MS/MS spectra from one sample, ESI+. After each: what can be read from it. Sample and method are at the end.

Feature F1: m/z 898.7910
621.248	18
603.544	13
602.523	46
601.520	100 "C39H69O4+"
600.505	24
599.505	47 "C39H67O4+"
563.275	11
561.227	12
447.357	12
339.296	6
263.241	15
245.229	5
184.076	19
149.134	6
147.118	6
135.119	18
133.103	11
123.118	16
121.101	24 "C9H13+"
109.102	34
107.087	17
97.101	20 "C7H13+"
95.086	66 "C7H11+"
93.070	25 "C7H9+"
91.055	13 "C7H7+"
83.086	23 "C6H11+"
81.070	63 "C6H9+"
79.055	14 "C6H7+"
ID: [M+NH4]+ of TG 54:5, C57H100O6 (rule-based lipid annotation). Retention 354 s.

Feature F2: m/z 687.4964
577.510	7
576.507	48
575.504	100 "C37H67O4+ loss of CH5O4P"
574.491	11
573.489	16 "C37H65O4+ loss of CH7O4P"
447.347	6 "C28H47O4+"
313.273	9 "C19H37O3+"
263.237	6 "C18H31O+"
239.237	7 "C16H31O+"
169.026	15 "C4H10O5P+"
147.117	5 "C11H15+"
135.117	6 "C10H15+"
133.101	6 "C10H13+"
123.117	14 "C9H15+"
121.101	9 "C9H13+"
119.086	5 "C9H11+"
113.000	6 "CH6O4P+"
109.101	24 "C8H13+"
107.086	9 "C8H11+"
105.070	5 "C8H9+"
97.101	10 "C7H13+"
95.086	48 "C7H11+"
93.070	13 "C7H9+"
91.054	5 "C7H7+"
85.101	14 "C6H13+"
83.086	16 "C6H11+"
81.070	42 "C6H9+"
79.055	8 "C6H7+"
ID: Ion C38H72O8P+, likely [M+H]+ of C38H71O8P; structure open. Class: Glycerophospholipids. Estimated probability 0.97. Retention 332 s.
Candidates for C38H71O8P [M+H]+, with the chance of each: CCCCCC=CCC=CCCCCCCCC(=O)OC(COC(=O)CCCCCCCCCCCCCCC)COP(=O)(O)OC 0.30; CCCCCC=CCC=CCCCCCCCC(=O)OCC(COP(=O)(O)OC)OC(=O)CCCCCCCCCCCCCCC (in silico) 0.05; something else 0.65

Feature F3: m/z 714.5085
601.514	12
600.507	58
599.503	100
598.493	7 "C35H69NO4P+ loss of C4H4O4"
575.504	13 "C37H67O4+ loss of C2H6NO4P"
447.348	7 "C28H47O4+"
337.274	11 "C21H37O3+"
263.237	13 "C18H31O+"
175.151	7
155.011	9 "C3H8O5P+"
149.134	6
147.119	6
135.119	9
133.101	7 "C10H13+"
133.086	9
123.117	13 "C9H15+"
121.101	12 "C9H13+"
119.086	7 "C9H11+"
109.101	20 "C8H13+"
107.086	14 "C8H11+"
97.101	8 "C7H13+"
95.086	46 "C7H11+"
93.070	20 "C7H9+"
91.054	7 "C7H7+"
89.060	12
83.086	11 "C6H11+"
81.070	54 "C6H9+"
79.055	10 "C6H7+"
ID: Ion formula C39H73NO8P+; adduct and structure open. Class: Glycerophospholipids. Estimated probability 0.96. Retention 351 s.

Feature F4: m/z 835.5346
748.450	5
577.512	8
576.507	49
575.504	100 "C37H67O4+"
565.387	6 "C29H58O8P+"
447.346	6 "C28H47O4+"
337.280	4
335.258	4 "C21H35O3+"
314.277	4
313.273	15 "C19H37O3+"
263.237	5 "C18H31O+"
239.237	7 "C16H31O+"
146.982	16
135.119	5
133.103	5
123.118	11
121.101	5 "C9H13+"
119.087	4
109.101	20 "C8H13+"
107.087	5
97.101	7 "C7H13+"
95.086	38 "C7H11+"
93.070	9 "C7H9+"
86.097	10
85.101	12 "C6H13+"
83.086	13 "C6H11+"
81.070	37 "C6H9+"
79.054	7 "C6H7+"
ID: Ion C43H80O13P+, likely [M+H]+ of C43H79O13P; structure open. Class: Glycerophospholipids. Estimated probability 0.96. Retention 334 s.

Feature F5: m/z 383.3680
383.367	100 "C28H47+ precursor"
282.278	10
257.226	10 "C19H29+ loss of C9H18"
243.211	13 "C18H27+ loss of C10H20"
215.180	13 "C16H23+ loss of C12H24"
203.180	16 "C15H23+ loss of C13H24"
189.164	16 "C14H21+ loss of C14H26"
175.148	29 "C13H19+"
163.148	14 "C12H19+"
161.133	58 "C12H17+"
149.133	26 "C11H17+"
147.117	79 "C11H15+"
137.133	10 "C10H17+"
135.117	46 "C10H15+"
133.101	18 "C10H13+"
128.107	11
123.117	21 "C9H15+"
121.101	18 "C9H13+"
119.086	14 "C9H11+"
111.117	11 "C8H15+"
109.101	47 "C8H13+"
107.086	16 "C8H11+"
105.070	15 "C8H9+"
97.101	21 "C7H13+"
95.086	44 "C7H11+"
93.070	15 "C7H9+"
83.086	19 "C6H11+"
81.070	33 "C6H9+"
ID: Ion formula C28H47+; adduct and structure open. Class: Steroids and steroid derivatives. Estimated probability 1.00. Retention 342 s.
Candidates, with the chance of each: Campesterol, CC(C)C(C)CCC(C)C1CCC2C3CC=C4CC(O)CCC4(C)C3CCC12C as [M+H-H2O]+ 0.26; 6alpha-hydroxycampestanol, CC(C)C(C)CCC(C)C1CCC2C3CC(O)C4CC(O)CCC4(C)C3CCC12C as [M+H-2H2O]+ 0.04; something else 0.70

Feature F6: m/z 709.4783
709.478	17 "C38H71NaO8P+ precursor"
599.502	23 "C37H68NaO4+ loss of CH3O4P"
598.489	29
597.486	58
596.475	5
576.508	6
575.503	14
453.238	4
447.350	4
169.026	4
147.117	3
135.117	4 "C10H15+"
134.982	100 "CH5NaO4P+"
133.101	4 "C10H13+"
123.117	6 "C9H15+"
121.101	6 "C9H13+"
119.085	4
109.101	13 "C8H13+"
107.086	5 "C8H11+"
105.070	4
97.101	4 "C7H13+"
95.086	25 "C7H11+"
93.070	9 "C7H9+"
91.054	4 "C7H7+"
85.101	4 "C6H13+"
83.086	7 "C6H11+"
81.070	25 "C6H9+"
79.054	6 "C6H7+"
ID: Ion C38H71NaO8P+, likely [M+Na]+ of C38H71O8P; structure open. Class: Glycerophospholipids. Estimated probability 0.94. Retention 332 s.
Candidates for C38H71O8P [M+Na]+, with the chance of each: CCCCCC=CCC=CCCCCCCCC(=O)OC(COC(=O)CCCCCCCCCCCCCCC)COP(=O)(O)OC 0.30; CCCCCC=CCC=CCCCCCCCC(=O)OCC(COP(=O)(O)OC)OC(=O)CCCCCCCCCCCCCCC (in silico) 0.05; CCCCCCC=CCC=CCCCCCCCC(=O)OC(COC(=O)CCCCCCCCCCCCCC)COP(=O)(O)OC 0.04; CCCCCC=CCC=CCCCCCCCCCC(=O)OC(COC(=O)CCCCCCCCCCCCC)COP(=O)(O)OC 0.03; something else 0.58

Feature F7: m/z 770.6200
591.554	3
590.552	8 "C38H72NO3+ loss of C6H12O6"
574.556	4 "C38H72NO2+ loss of C6H12O7"
573.545	7 "C35H73O5+ loss of C9H11NO4"
572.540	14 "C38H70NO2+ loss of C6H14O7"
328.321	4
280.263	7 "C18H34NO+"
263.257	21
262.253	100 "C18H32N+"
250.253	9 "C17H32N+"
245.227	4 "C18H29+"
195.003	24
184.073	23 "C9H12O4+•"
135.117	5 "C10H15+"
133.101	3
121.101	5 "C9H13+"
119.086	4 "C9H11+"
109.102	5
107.086	4
95.086	8 "C7H11+"
94.065	5 "C6H8N+"
93.070	5 "C7H9+"
81.070	8 "C6H9+"
79.054	3
ID: Ion C44H84NO9+, likely [M+H]+ of C44H83NO9; structure open. Class: Sphingolipids. Estimated probability 0.95. Retention 328 s.

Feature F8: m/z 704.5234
577.510	7
576.507	48
575.503	100 "C37H67O4+ loss of CH8NO4P"
574.492	9
263.237	5 "C18H31O+"
239.237	4 "C16H31O+"
169.026	11 "C4H10O5P+"
137.133	4
133.101	3
123.117	8 "C9H15+"
121.101	4 "C9H13+"
113.000	3
109.101	15 "C8H13+"
107.086	4 "C8H11+"
97.101	6 "C7H13+"
95.086	27 "C7H11+"
93.070	6 "C7H9+"
85.101	8 "C6H13+"
83.086	9 "C6H11+"
81.070	25 "C6H9+"
79.054	4 "C6H7+"
ID: Ion formula C38H75NO8P+; adduct and structure open. Class: Glycerophospholipids. Estimated probability 0.98. Retention 344 s.

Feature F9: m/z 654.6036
638.614	10
637.597	56
636.594	100 "C40H78NO4+ loss of H2O"
619.588	13
618.583	21 "C40H76NO3+ loss of 2 H2O"
356.351	14 "C22H46NO2+"
298.273	23 "C18H36NO2+"
281.268	16
280.263	68 "C18H34NO+"
263.260	17
263.238	7 "C18H31O+"
262.253	90 "C18H32N+"
250.257	9
245.230	8
147.118	7
135.118	7
133.101	12 "C10H13+"
121.103	10
119.086	12 "C9H11+"
109.103	10
107.087	10
105.071	10
97.102	9 "C7H13+"
95.086	22 "C7H11+"
93.071	11 "C7H9+"
91.055	11 "C7H7+"
83.086	10 "C6H11+"
81.070	22 "C6H9+"
ID: Ion formula C40H80NO5+; adduct and structure open. Class: Sphingolipids. Estimated probability 0.99. Retention 357 s.

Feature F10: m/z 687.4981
577.510	7
576.507	46
575.504	100 "C37H67O4+ loss of CH5O4P"
574.491	18
573.488	28 "C37H65O4+ loss of CH7O4P"
447.346	6 "C28H47O4+"
313.274	10 "C19H37O3+"
263.237	5 "C18H31O+"
239.237	6 "C16H31O+"
169.026	14 "C4H10O5P+"
161.133	6 "C12H17+"
137.133	5 "C10H17+"
135.117	9 "C10H15+"
133.101	6 "C10H13+"
123.117	11 "C9H15+"
121.101	10 "C9H13+"
119.086	6 "C9H11+"
113.000	7 "CH6O4P+"
109.101	25 "C8H13+"
107.086	10 "C8H11+"
105.070	6 "C8H9+"
97.101	9 "C7H13+"
95.086	54 "C7H11+"
93.070	12 "C7H9+"
85.101	14 "C6H13+"
83.086	19 "C6H11+"
81.070	41 "C6H9+"
79.054	9 "C6H7+"
ID: Ion C38H72O8P+, likely [M+H]+ of C38H71O8P; structure open. Class: Glycerophospholipids. Estimated probability 0.96. Retention 345 s.
Candidates for C38H71O8P [M+H]+, with the chance of each: CCCCCC=CCC=CCCCCCCCC(=O)OC(COC(=O)CCCCCCCCCCCCCCC)COP(=O)(O)OC 0.30; CCCCCC=CCC=CCCCCCCCC(=O)OCC(COP(=O)(O)OC)OC(=O)CCCCCCCCCCCCCCC (in silico) 0.05; something else 0.65

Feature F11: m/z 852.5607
577.511	7
576.507	47
575.504	100 "C37H67O4+"
447.348	3
263.237	4
239.237	4
133.102	3
123.117	8 "C9H15+"
121.101	4 "C9H13+"
109.101	15 "C8H13+"
107.086	3
97.101	6 "C7H13+"
95.086	26 "C7H11+"
93.070	5 "C7H9+"
85.101	7 "C6H13+"
83.086	10 "C6H11+"
81.070	23 "C6H9+"
79.054	4
ID: phosphatidylinositol; PI 34:2; C43H79O13P; [M+NH4]+. Retention 326 s.

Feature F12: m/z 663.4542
663.454	7 "C42H64O4P+ precursor"
608.395	16
607.391	33 "C38H56O4P+ loss of C4H8"
553.334	3
552.332	24
551.328	57 "C34H48O4P+ loss of C8H16"
497.272	4
496.269	38
495.266	100 "C30H40O4P+ loss of C12H24"
440.207	17
439.203	53 "C26H32O4P+"
384.144	8
383.141	31 "C22H24O4P+"
328.081	3
327.078	17 "C18H16O4P+"
ID: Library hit: Tris(2,4-di-tert-butylphenyl)phosphate; C42H63O4P; [M+H]+; CC(C)(C)c1ccc(OP(=O)(Oc2ccc(C(C)(C)C)cc2C(C)(C)C)Oc2ccc(C(C)(C)C)cc2C(C)(C)C)c(C(C)(C)C)c1. Compound class: Organic acids and derivatives > Organic phosphoric acids and derivatives. Retention 353 s.

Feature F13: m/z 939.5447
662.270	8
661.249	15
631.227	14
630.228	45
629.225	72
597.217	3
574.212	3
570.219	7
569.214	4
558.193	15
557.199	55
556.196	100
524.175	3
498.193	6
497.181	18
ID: Not annotated. Retention 360 s.

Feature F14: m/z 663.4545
663.453	8 "C42H64O4P+ precursor"
609.399	3
608.395	18
607.391	36 "C38H56O4P+ loss of C4H8"
553.336	3
552.332	27
551.328	61 "C34H48O4P+ loss of C8H16"
497.273	5
496.269	36
495.266	100 "C30H40O4P+ loss of C12H24"
440.207	20
439.203	66 "C26H32O4P+"
384.144	12
383.141	50 "C22H24O4P+"
328.081	5
327.078	30 "C18H16O4P+"
ID: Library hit: Tris(2,4-di-tert-butylphenyl)phosphate; C42H63O4P; [M+H]+; CC(C)(C)c1ccc(OP(=O)(Oc2ccc(C(C)(C)C)cc2C(C)(C)C)Oc2ccc(C(C)(C)C)cc2C(C)(C)C)c(C(C)(C)C)c1. Compound class: Organic phosphoric acids and derivatives. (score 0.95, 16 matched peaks). Retention 359 s.

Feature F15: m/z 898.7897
621.236	53
603.529	13
602.523	44
601.519	100 "C39H69O4+"
600.507	27
599.504	52 "C39H67O4+"
561.214	15
517.224	14
447.356	7
263.237	10 "C18H31O+"
184.074	9
163.150	7
161.135	8
149.135	10
135.117	17 "C10H15+"
133.103	9
123.118	12
121.101	20 "C9H13+"
119.087	7
109.101	29 "C8H13+"
107.086	15 "C8H11+"
97.101	12 "C7H13+"
95.086	58 "C7H11+"
93.070	20 "C7H9+"
91.055	8
83.086	18 "C6H11+"
81.070	59 "C6H9+"
79.054	16 "C6H7+"
ID: Lipid: TG 54:5 (C57H100O6, [M+NH4]+). Retention 360 s.

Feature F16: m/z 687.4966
577.510	8
576.507	53
575.504	100 "C37H67O4+ loss of CH5O4P"
574.492	18
573.488	39 "C37H65O4+ loss of CH7O4P"
447.347	9 "C28H47O4+"
313.273	12 "C19H37O3+"
263.237	6 "C18H31O+"
239.237	7 "C16H31O+"
169.026	16 "C4H10O5P+"
147.117	7 "C11H15+"
135.117	9 "C10H15+"
133.101	8 "C10H13+"
123.117	13 "C9H15+"
121.101	13 "C9H13+"
119.086	7 "C9H11+"
113.000	8 "CH6O4P+"
109.101	29 "C8H13+"
107.086	13 "C8H11+"
105.070	6 "C8H9+"
97.101	12 "C7H13+"
95.086	63 "C7H11+"
93.070	15 "C7H9+"
91.054	6 "C7H7+"
85.101	19 "C6H13+"
83.086	20 "C6H11+"
81.070	51 "C6H9+"
79.055	11 "C6H7+"
ID: Ion C38H72O8P+, likely [M+H]+ of C38H71O8P; structure open. Class: Glycerophospholipids. Estimated probability 0.96. Retention 339 s.
Candidates for C38H71O8P [M+H]+, with the chance of each: CCCCCC=CCC=CCCCCCCCC(=O)OC(COC(=O)CCCCCCCCCCCCCCC)COP(=O)(O)OC 0.30; CCCCCC=CCC=CCCCCCCCC(=O)OCC(COP(=O)(O)OC)OC(=O)CCCCCCCCCCCCCCC (in silico) 0.05; something else 0.65

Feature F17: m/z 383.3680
383.367	100 "C28H47+ precursor"
257.227	9 "C19H29+ loss of C9H18"
243.211	11 "C18H27+ loss of C10H20"
229.196	9 "C17H25+ loss of C11H22"
215.180	13 "C16H23+ loss of C12H24"
203.180	12 "C15H23+ loss of C13H24"
189.164	13 "C14H21+ loss of C14H26"
175.148	24 "C13H19+"
163.149	11 "C12H19+"
161.133	59 "C12H17+"
149.133	24 "C11H17+"
148.120	8
147.117	67 "C11H15+"
135.117	38 "C10H15+"
133.101	16 "C10H13+"
123.117	16 "C9H15+"
121.101	16 "C9H13+"
119.086	14 "C9H11+"
111.118	8
109.101	41 "C8H13+"
107.086	14 "C8H11+"
105.070	13 "C8H9+"
97.101	14 "C7H13+"
95.086	36 "C7H11+"
93.070	12 "C7H9+"
85.101	10 "C6H13+"
83.086	15 "C6H11+"
81.070	31 "C6H9+"
ID: Ion formula C28H47+; adduct and structure open. Class: Steroids and steroid derivatives. Estimated probability 1.00. Retention 330 s.
Candidates, with the chance of each: Campesterol, CC(C)C(C)CCC(C)C1CCC2C3CC=C4CC(O)CCC4(C)C3CCC12C as [M+H-H2O]+ 0.26; 6alpha-hydroxycampestanol, CC(C)C(C)CCC(C)C1CCC2C3CC(O)C4CC(O)CCC4(C)C3CCC12C as [M+H-2H2O]+ 0.04; something else 0.70

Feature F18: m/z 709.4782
709.478	23 "C38H71NaO8P+ precursor"
599.500	14 "C37H68NaO4+ loss of CH3O4P"
598.489	34
597.485	66
596.474	7
576.507	7
575.503	14
495.268	3
453.237	3
134.982	100 "CH5NaO4P+"
123.117	4 "C9H15+"
121.101	4 "C9H13+"
109.101	10 "C8H13+"
107.086	4
97.101	5 "C7H13+"
95.086	19 "C7H11+"
93.070	6 "C7H9+"
85.101	4
83.086	6 "C6H11+"
81.070	19 "C6H9+"
79.054	5 "C6H7+"
ID: Ion C38H71NaO8P+, likely [M+Na]+ of C38H71O8P; structure open. Class: Glycerophospholipids. Estimated probability 0.95. Retention 343 s.
Candidates for C38H71O8P [M+Na]+, with the chance of each: CCCCCC=CCC=CCCCCCCCC(=O)OC(COC(=O)CCCCCCCCCCCCCCC)COP(=O)(O)OC 0.30; CCCCCC=CCC=CCCCCCCCC(=O)OCC(COP(=O)(O)OC)OC(=O)CCCCCCCCCCCCCCC (in silico) 0.05; CCCCCCC=CCC=CCCCCCCCC(=O)OC(COC(=O)CCCCCCCCCCCCCC)COP(=O)(O)OC 0.04; CCCCCC=CCC=CCCCCCCCCCC(=O)OC(COC(=O)CCCCCCCCCCCCC)COP(=O)(O)OC 0.03; something else 0.58

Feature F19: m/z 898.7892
621.234	9
603.530	11
602.523	45
601.519	100 "C39H69O4+"
600.507	27
599.504	49 "C39H67O4+"
265.256	7
263.237	10 "C18H31O+"
184.073	12
163.150	7
161.132	9 "C12H17+"
149.133	10 "C11H17+"
147.119	8
137.134	8
135.119	18
133.101	11 "C10H13+"
123.117	15 "C9H15+"
121.101	27 "C9H13+"
119.086	10 "C9H11+"
109.101	34 "C8H13+"
107.086	16 "C8H11+"
97.101	17 "C7H13+"
95.086	58 "C7H11+"
93.070	24 "C7H9+"
91.054	10 "C7H7+"
83.086	22 "C6H11+"
81.070	57 "C6H9+"
79.054	18 "C6H7+"
ID: Lipid: TG 54:5 (C57H100O6, [M+NH4]+). Retention 348 s.

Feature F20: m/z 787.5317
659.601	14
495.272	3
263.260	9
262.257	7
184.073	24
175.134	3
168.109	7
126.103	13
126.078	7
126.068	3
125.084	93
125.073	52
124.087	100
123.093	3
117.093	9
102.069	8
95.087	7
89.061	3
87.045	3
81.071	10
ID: Unknown. Retention 355 s.

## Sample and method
Source: Zea mays with Bacillus subtilis
Instrument: Q-Exactive
Study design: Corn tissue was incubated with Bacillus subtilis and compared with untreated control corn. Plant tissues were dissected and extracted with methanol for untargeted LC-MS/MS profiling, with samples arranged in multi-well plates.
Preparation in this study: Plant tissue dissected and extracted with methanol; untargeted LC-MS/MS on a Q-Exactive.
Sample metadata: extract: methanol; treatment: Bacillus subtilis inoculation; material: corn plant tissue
Dataset: Corn-Bacillus Interaction V
